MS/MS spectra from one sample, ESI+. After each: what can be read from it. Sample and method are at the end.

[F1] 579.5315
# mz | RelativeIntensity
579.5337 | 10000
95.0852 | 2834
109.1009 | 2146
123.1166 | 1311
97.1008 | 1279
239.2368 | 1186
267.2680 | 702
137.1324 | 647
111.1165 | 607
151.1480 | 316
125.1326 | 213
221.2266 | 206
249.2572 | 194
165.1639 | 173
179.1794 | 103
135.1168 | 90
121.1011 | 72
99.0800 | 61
The ion is C37H71O4+. (p = 1.00). tR 3141 s.
Fragment ions: 579.5337 precursor; 267.2680 C18H35O+; 249.2572 C18H33+; 239.2368 C16H31O+; 221.2266 C16H29+; 165.1639 C12H21+; 151.1480 C11H19+; 137.1324 C10H17+; 125.1326 C9H17+; 123.1166 C9H15+; 111.1165 C8H15+; 109.1009 C8H13+; 97.1008 C7H13+; 95.0852 C7H11+

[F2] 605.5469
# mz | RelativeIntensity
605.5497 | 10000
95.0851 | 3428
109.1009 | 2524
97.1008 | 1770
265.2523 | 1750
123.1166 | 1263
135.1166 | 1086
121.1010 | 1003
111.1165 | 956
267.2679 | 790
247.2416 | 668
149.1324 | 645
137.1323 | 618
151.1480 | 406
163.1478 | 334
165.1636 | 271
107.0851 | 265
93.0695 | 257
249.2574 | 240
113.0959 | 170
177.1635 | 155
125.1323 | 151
C39H73O4+; most likely C39H74O5 as [M+H-H2O]+. No structure assigned. (p = 0.95). tR 3219 s.
Fragment ions: 605.5497 precursor; 267.2679 C18H35O+; 265.2523 C18H33O+; 249.2574 C18H33+; 247.2416 C18H31+; 177.1635 C13H21+; 165.1636 C12H21+; 163.1478 C12H19+; 151.1480 C11H19+; 149.1324 C11H17+; 137.1323 C10H17+; 135.1166 C10H15+; 125.1323 C9H17+; 123.1166 C9H15+; 121.1010 C9H13+; 113.0959 C7H13O+; 111.1165 C8H15+; 109.1009 C8H13+; 107.0851 C8H11+; 97.1008 C7H13+; 95.0851 C7H11+; 93.0695 C7H9+

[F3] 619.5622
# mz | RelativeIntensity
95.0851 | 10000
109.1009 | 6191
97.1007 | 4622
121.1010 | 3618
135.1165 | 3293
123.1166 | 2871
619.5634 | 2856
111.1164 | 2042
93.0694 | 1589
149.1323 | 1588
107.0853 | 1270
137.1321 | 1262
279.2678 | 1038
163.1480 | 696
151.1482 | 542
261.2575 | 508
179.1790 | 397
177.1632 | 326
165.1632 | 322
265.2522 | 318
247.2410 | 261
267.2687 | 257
C40H75O4+; most likely C40H76O5 as [M+H-H2O]+. No structure assigned. (p = 0.92). tR 3272 s.
Fragment ions: 619.5634 precursor; 279.2678 C19H35O+; 261.2575 C19H33+; 163.1480 C12H19+; 151.1482 C11H19+; 149.1323 C11H17+; 137.1321 C10H17+; 135.1165 C10H15+; 123.1166 C9H15+; 121.1010 C9H13+; 111.1164 C8H15+; 109.1009 C8H13+; 107.0853 C8H11+; 97.1007 C7H13+; 95.0851 C7H11+; 93.0694 C7H9+

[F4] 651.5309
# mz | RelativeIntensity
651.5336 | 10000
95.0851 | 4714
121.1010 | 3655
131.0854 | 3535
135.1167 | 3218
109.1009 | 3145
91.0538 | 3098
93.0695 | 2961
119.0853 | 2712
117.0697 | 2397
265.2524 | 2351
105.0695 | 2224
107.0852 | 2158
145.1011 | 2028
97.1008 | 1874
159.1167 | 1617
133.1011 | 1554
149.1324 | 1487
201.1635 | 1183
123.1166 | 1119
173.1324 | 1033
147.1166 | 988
C43H71O4+; most likely C43H72O5 as [M+H-H2O]+. No structure assigned. Class: Glycerolipids. (p = 0.90). tR 3270 s.
Fragment ions: 651.5336 precursor; 265.2524 C18H33O+; 201.1635 C15H21+; 173.1324 C13H17+; 159.1167 C12H15+; 149.1324 C11H17+; 147.1166 C11H15+; 145.1011 C11H13+; 135.1167 C10H15+; 133.1011 C10H13+; 131.0854 C10H11+; 123.1166 C9H15+; 121.1010 C9H13+; 119.0853 C9H11+; 117.0697 C9H9+; 109.1009 C8H13+; 107.0852 C8H11+; 105.0695 C8H9+; 97.1008 C7H13+; 95.0851 C7H11+; 93.0695 C7H9+; 91.0538 C7H7+

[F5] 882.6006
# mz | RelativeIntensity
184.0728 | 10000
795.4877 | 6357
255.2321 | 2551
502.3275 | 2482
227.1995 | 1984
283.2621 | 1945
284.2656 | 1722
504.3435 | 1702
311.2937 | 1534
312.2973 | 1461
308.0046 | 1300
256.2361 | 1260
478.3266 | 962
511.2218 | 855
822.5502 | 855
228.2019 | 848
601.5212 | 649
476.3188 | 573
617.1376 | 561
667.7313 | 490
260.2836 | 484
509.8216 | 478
Lipid: PC 44:10 (C52H84NO8P, [M+H]+). tR 3239 s.
Fragment ions: 511.2218 C29H36O6P+; 502.3275 C26H49NO6P+; 478.3266 C24H49NO6P+; 311.2937 C20H39O2+; 283.2621 C18H35O2+; 255.2321 C16H31O2+; 227.1995 C14H27O2+; 184.0728 C5H15NO4P+

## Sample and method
Organism: Homo sapiens
Instrument: LTQ Orbitrap Velos
Study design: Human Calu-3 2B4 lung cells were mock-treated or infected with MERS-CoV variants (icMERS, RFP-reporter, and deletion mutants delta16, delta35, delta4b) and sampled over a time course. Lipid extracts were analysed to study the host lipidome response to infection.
Sample metadata: material: Calu-3 2B4 cells; method: lipidomics, positive mode; treatment: icMERS-CoV infection; time: 0 hours
Study: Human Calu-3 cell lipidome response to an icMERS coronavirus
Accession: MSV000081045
